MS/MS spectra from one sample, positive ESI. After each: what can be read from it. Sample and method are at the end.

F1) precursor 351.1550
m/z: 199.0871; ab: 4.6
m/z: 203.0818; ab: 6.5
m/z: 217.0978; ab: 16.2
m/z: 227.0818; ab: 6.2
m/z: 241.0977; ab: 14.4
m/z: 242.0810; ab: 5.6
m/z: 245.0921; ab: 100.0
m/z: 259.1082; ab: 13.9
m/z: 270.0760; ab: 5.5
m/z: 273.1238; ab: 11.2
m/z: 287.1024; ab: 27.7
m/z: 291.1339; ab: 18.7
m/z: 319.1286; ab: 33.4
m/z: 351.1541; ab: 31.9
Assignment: Ion formula C17H23N2O6+; adduct and structure open. Observed at 6.1 min.
Annotated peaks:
- 199.0871 C12H11N2O+ loss of C5H12O5
- 203.0818 C11H11N2O2+ loss of C6H12O4
- 217.0978 C12H13N2O2+ loss of C5H10O4
- 241.0977 C14H13N2O2+ loss of C3H10O4
- 242.0810 C14H12NO3+ loss of C3H11NO3
- 245.0921 C13H13N2O3+ loss of C4H10O3
- 259.1082 C14H15N2O3+ loss of C3H8O3
- 270.0760 C15H12NO4+ loss of C2H11NO2
- 273.1238 C15H17N2O3+ loss of C2H6O3
- 291.1339 C15H19N2O4+ loss of C2H4O2
- 351.1541 C17H23N2O6+ precursor

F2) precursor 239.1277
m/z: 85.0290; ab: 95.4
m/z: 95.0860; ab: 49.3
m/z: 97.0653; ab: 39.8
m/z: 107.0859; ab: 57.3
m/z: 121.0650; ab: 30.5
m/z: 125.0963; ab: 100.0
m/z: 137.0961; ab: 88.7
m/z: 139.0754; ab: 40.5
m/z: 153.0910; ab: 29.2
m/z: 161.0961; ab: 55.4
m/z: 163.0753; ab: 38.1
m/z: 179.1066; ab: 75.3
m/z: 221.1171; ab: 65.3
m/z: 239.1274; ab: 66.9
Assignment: Likely formula C13H18O4 ([M+H]+, ion C13H19O4+). Observed at 6.1 min.
Annotated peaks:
- 85.0290 C4H5O2+ loss of C9H14O2
- 95.0860 C7H11+ loss of C6H8O4
- 97.0653 C6H9O+ loss of C7H10O3
- 107.0859 C8H11+ loss of C5H8O4
- 121.0650 C8H9O+ loss of C5H10O3
- 125.0963 C8H13O+ loss of C5H6O3
- 137.0961 C9H13O+ loss of C4H6O3
- 139.0754 C8H11O2+ loss of C5H8O2
- 153.0910 C9H13O2+ loss of C4H6O2
- 161.0961 C11H13O+ loss of C2H6O3
- 163.0753 C10H11O2+ loss of C3H8O2
- 179.1066 C11H15O2+ loss of C2H4O2
- 221.1171 C13H17O3+ loss of H2O
- 239.1274 C13H19O4+ precursor

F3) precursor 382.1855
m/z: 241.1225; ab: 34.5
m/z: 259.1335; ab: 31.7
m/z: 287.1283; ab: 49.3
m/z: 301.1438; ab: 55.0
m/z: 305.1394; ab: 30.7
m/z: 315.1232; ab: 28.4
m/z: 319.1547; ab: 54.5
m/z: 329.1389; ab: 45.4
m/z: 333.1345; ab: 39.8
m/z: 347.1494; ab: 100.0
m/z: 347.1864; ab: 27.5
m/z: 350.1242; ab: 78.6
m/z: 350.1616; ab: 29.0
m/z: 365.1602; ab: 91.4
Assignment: Ion formula C19H28NO7+; adduct and structure open. Observed at 6.1 min.
Annotated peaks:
- 241.1225 C16H17O2+ loss of C3H11NO5
- 259.1335 C16H19O3+ loss of C3H9NO4
- 287.1283 C17H19O4+ loss of C2H9NO3
- 301.1438 C18H21O4+ loss of CH7NO3
- 305.1394 C17H21O5+ loss of C2H7NO2
- 315.1232 C18H19O5+ loss of CH9NO2
- 319.1547 C18H23O5+ loss of CH5NO2
- 329.1389 C19H21O5+ loss of 2 H2O + NH3
- 333.1345 C18H21O6+ loss of CH7NO
- 347.1494 C19H23O6+ loss of H2O + NH3
- 350.1616 C18H24NO6+ loss of CH4O
- 365.1602 C19H25O7+ loss of NH3

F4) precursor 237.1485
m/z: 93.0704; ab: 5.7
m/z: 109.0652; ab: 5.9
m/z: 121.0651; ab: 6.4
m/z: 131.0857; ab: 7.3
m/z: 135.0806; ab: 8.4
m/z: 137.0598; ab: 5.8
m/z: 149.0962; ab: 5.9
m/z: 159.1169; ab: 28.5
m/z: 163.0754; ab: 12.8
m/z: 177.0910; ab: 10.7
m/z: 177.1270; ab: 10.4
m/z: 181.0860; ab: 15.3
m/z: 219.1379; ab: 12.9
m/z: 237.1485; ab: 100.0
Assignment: Likely formula C14H20O3 ([M+H]+, ion C14H21O3+). Observed at 6.2 min.
Annotated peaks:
- 93.0704 C7H9+ loss of C7H12O3
- 109.0652 C7H9O+ loss of C7H12O2
- 121.0651 C8H9O+ loss of C6H12O2
- 131.0857 C10H11+ loss of C4H10O3
- 135.0806 C9H11O+ loss of C5H10O2
- 137.0598 C8H9O2+ loss of C6H12O
- 149.0962 C10H13O+ loss of C4H8O2
- 159.1169 C12H15+ loss of C2H6O3
- 163.0754 C10H11O2+ loss of C4H10O
- 177.0910 C11H13O2+ loss of C3H8O
- 177.1270 C12H17O+ loss of C2H4O2
- 181.0860 C10H13O3+ loss of C4H8
- 219.1379 C14H19O2+ loss of H2O
- 237.1485 C14H21O3+ precursor

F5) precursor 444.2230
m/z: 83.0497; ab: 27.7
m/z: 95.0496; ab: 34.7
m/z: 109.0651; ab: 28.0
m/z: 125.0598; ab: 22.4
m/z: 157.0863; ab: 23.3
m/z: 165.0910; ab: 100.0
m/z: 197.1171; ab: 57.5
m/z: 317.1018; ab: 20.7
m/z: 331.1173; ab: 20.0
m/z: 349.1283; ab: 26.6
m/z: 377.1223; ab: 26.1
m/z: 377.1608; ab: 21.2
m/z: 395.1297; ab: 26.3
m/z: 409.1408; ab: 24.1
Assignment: Ion formula C21H34NO9+; adduct and structure open. This ion alone may not settle the call. Observed at 6.2 min.
Annotated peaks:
- 83.0497 C5H7O+
- 95.0496 C6H7O+
- 109.0651 C7H9O+
- 125.0598 C7H9O2+
- 157.0863 C8H13O3+
- 165.0910 C10H13O2+
- 197.1171 C11H17O3+
- 349.1283 C18H21O7+ loss of C3H13NO2
- 377.1608 C20H25O7+ loss of CH9NO2

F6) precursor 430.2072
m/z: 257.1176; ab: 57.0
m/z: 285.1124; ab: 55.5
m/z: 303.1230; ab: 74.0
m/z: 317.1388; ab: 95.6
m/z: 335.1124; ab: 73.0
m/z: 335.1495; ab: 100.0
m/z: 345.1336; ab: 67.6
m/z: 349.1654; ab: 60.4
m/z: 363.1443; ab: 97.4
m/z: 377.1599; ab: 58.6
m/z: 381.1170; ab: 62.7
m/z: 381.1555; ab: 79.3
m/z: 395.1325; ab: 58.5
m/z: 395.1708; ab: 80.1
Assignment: Likely formula C20H28O9 ([M+NH4]+, ion C20H32NO9+). Observed at 6.2 min.
Annotated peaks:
- 285.1124 C17H17O4+ loss of C3H15NO5
- 303.1230 C17H19O5+ loss of C3H13NO4
- 317.1388 C18H21O5+ loss of C2H11NO4
- 335.1495 C18H23O6+ loss of C2H9NO3
- 345.1336 C19H21O6+ loss of CH11NO3
- 349.1654 C19H25O6+ loss of CH7NO3
- 363.1443 C19H23O7+ loss of CH9NO2
- 377.1599 C20H25O7+ loss of 2 H2O + NH3
- 381.1555 C19H25O8+ loss of CH7NO
- 395.1708 C20H27O8+ loss of H2O + NH3

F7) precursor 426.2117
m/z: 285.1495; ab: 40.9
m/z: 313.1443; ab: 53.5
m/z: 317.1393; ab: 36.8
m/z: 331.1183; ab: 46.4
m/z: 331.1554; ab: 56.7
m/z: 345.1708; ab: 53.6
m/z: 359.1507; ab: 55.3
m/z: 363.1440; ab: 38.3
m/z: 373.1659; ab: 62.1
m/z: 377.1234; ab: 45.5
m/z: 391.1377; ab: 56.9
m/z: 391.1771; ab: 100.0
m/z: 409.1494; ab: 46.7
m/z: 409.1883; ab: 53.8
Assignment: Likely formula C21H28O8 ([M+NH4]+, ion C21H32NO8+). Observed at 6.2 min.
Annotated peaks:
- 285.1495 C18H21O3+ loss of C3H11NO5
- 313.1443 C19H21O4+ loss of C2H11NO4
- 317.1393 C18H21O5+ loss of C3H11NO3
- 331.1183 C18H19O6+ loss of C3H13NO2
- 331.1554 C19H23O5+ loss of C2H9NO3
- 345.1708 C20H25O5+ loss of CH7NO3
- 359.1507 C20H23O6+ loss of CH9NO2
- 363.1440 C19H23O7+ loss of C2H9NO
- 373.1659 C21H25O6+ loss of 2 H2O + NH3
- 391.1771 C21H27O7+ loss of H2O + NH3

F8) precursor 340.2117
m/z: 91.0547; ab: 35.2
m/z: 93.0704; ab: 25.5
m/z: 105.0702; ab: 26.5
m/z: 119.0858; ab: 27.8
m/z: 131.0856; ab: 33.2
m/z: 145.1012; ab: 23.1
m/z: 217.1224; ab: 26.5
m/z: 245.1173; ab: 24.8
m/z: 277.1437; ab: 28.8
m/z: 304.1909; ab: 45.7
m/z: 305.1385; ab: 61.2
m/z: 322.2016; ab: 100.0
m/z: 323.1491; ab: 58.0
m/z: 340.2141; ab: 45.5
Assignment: Ion formula C18H30NO5+; adduct and structure open. Observed at 6.2 min.
Annotated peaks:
- 91.0547 C7H7+
- 93.0704 C7H9+
- 105.0702 C8H9+
- 119.0858 C9H11+
- 131.0856 C10H11+
- 145.1012 C11H13+ loss of C7H17NO5
- 245.1173 C15H17O3+ loss of C3H13NO2
- 277.1437 C16H21O4+ loss of C2H9NO
- 304.1909 C18H26NO3+ loss of 2 H2O
- 322.2016 C18H28NO4+ loss of H2O
- 340.2141 C18H30NO5+ precursor

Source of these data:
Source given for the study: environmental samples
MS platform: Q Exactive
Study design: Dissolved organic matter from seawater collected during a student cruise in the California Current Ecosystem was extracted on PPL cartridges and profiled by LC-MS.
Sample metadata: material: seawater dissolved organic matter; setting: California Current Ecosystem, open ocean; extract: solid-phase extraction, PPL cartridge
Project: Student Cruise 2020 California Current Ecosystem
